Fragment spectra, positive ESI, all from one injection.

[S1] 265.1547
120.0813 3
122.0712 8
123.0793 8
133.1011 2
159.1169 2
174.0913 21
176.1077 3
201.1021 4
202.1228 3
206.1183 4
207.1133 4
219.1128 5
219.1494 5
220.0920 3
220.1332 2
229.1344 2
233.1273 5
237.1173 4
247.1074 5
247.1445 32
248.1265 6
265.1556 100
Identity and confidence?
Fragment formulas: 247.1445 C14H19N2O2+, 174.0913 C11H12NO+. Ion formula C14H21N2O3+; adduct and structure open. Confidence 0.97. Retention 3.0 min.

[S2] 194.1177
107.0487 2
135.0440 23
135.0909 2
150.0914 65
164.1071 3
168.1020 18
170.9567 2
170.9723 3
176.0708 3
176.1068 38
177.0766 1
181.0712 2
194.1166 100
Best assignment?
Fragments: 176.1068 C11H14NO+, 150.0914 C9H12NO+. Ion formula C11H16NO2+; adduct and structure open. Confidence 0.98. Retention 3.0 min.

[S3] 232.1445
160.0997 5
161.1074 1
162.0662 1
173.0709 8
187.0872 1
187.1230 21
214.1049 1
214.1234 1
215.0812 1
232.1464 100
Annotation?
Unknown. Retention 3.1 min.

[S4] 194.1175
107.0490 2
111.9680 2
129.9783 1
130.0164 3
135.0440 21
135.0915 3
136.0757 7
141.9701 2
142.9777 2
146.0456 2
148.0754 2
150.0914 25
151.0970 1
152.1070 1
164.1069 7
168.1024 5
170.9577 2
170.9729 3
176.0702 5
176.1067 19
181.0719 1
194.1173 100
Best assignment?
Fragments: 176.1067 C11H14NO+, 168.1024 C9H14NO2+, 164.1069 C10H14NO+, 150.0914 C9H12NO+, 136.0757 C8H10NO+, 135.0440 C8H7O2+. Ion formula C11H16NO2+; adduct and structure open. Confidence 0.98. Retention 3.1 min.

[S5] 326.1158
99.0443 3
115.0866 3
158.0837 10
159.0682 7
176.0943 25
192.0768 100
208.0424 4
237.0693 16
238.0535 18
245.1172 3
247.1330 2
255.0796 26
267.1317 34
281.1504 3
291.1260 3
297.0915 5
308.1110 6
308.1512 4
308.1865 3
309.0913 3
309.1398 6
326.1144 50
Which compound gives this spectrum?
Not annotated. Retention 3.1 min.

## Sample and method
Source given for the study: environmental samples
MS platform: Q Exactive
Setting: oxycline
Material: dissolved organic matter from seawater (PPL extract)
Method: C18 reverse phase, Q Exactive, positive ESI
Extract: solid phase extraction (PPL), methanol
Data set: Lab ETNP 2017 and 2018
